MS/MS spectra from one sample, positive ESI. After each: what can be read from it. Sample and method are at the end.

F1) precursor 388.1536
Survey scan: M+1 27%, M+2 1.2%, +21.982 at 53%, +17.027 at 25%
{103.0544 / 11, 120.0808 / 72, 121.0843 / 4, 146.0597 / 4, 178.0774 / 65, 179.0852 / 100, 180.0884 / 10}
Likely formula C24H21NO4 ([M+H]+, ion C24H22NO4+). It comes off at 9.4 min. Collision energy 55.
Candidates for C24H21NO4 [M+H]+, with the chance of each: 0.50 Fmoc-phenylalanine, O=C(NC(Cc1ccccc1)C(=O)O)OCC1c2ccccc2-c2ccccc21; 0.05 CN(C(=O)OCC1c2ccccc2-c2ccccc21)C(C(=O)O)c1ccccc1; 0.05 O=C(NCC(C(=O)O)c1ccccc1)OCC1c2ccccc2-c2ccccc21; 0.40 none of these

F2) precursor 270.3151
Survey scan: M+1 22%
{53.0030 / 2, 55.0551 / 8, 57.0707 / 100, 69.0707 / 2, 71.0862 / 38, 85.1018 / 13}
The ion is C18H40N+. It comes off at 9.4 min. Collision energy 55.

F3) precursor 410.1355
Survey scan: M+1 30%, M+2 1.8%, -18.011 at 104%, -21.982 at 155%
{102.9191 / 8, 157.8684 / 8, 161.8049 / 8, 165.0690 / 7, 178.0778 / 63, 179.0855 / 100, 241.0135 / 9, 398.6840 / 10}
Likely formula C24H21NO4 ([M+Na]+, ion C24H21NNaO4+). This ion alone may not settle the call. It comes off at 9.4 min. Collision energy 55.

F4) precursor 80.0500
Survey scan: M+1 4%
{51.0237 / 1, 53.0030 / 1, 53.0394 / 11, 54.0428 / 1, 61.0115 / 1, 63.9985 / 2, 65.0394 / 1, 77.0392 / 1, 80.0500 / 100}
No annotation. It comes off at 9.8 min. Collision energy 55.

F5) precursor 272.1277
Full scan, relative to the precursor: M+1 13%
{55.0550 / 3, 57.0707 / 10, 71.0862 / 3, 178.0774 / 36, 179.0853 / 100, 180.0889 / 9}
Likely formula C16H14O3 ([M+NH4]+, ion C16H18NO3+). Likely class: Fluorenes. It comes off at 9.9 min. Collision energy 55.
Candidates for C16H14O3 [M+NH4]+, with the chance of each: 0.27 O-methoxycarbonyl-(9H-fluoren-9-yl)methanol, COC(=O)OCC1c2ccccc2-c2ccccc21; 0.05 9H-fluoren-9-ylmethyl 2-hydroxyacetate, O=C(CO)OCC1c2ccccc2-c2ccccc21; 0.03 CC(=O)OOCC1c2ccccc2-c2ccccc21 (in silico); 0.65 none of these

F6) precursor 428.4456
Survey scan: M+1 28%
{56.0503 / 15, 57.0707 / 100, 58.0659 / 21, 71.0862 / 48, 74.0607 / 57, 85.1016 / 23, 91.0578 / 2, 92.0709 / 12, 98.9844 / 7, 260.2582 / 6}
Likely formula C27H57NO2 ([M+H]+, ion C27H58NO2+). It comes off at 9.9 min. Collision energy 55.

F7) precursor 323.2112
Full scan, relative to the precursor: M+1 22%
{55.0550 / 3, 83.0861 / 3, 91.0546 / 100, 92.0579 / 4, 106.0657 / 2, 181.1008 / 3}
Likely formula C21H26N2O ([M+H]+, ion C21H27N2O+). It comes off at 10.4 min. Collision energy 55.
Candidates for C21H26N2O [M+H]+, with the chance of each: 0.33 3-Cyclohexyl-1,1-dibenzylurea, O=C(NC1CCCCC1)N(Cc1ccccc1)Cc1ccccc1; 0.67 none of these

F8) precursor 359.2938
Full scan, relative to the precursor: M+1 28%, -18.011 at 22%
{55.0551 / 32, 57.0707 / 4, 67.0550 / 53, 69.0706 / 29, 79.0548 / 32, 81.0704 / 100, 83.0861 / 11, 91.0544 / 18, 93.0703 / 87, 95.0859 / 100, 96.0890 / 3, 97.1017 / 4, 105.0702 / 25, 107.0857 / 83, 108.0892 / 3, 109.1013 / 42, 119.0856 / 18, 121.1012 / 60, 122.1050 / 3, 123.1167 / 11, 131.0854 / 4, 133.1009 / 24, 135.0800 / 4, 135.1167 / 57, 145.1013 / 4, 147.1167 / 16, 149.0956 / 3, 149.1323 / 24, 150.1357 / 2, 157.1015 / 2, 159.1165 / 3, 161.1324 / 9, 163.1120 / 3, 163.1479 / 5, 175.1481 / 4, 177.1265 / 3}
The ion is C24H39O2+. It comes off at 10.5 min. Collision energy 55.

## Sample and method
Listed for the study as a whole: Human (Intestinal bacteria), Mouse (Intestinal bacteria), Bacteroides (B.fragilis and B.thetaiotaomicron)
Mass spectrometer: Thermo Q-Exactive HF
Preparation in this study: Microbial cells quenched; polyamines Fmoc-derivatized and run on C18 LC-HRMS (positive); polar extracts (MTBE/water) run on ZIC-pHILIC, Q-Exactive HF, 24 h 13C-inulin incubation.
Time: 24 h
Method: Fmoc-derivatization-LC-HRMS
Treatment: 13C-labelled inulin tracer
Material: microbial cells
Data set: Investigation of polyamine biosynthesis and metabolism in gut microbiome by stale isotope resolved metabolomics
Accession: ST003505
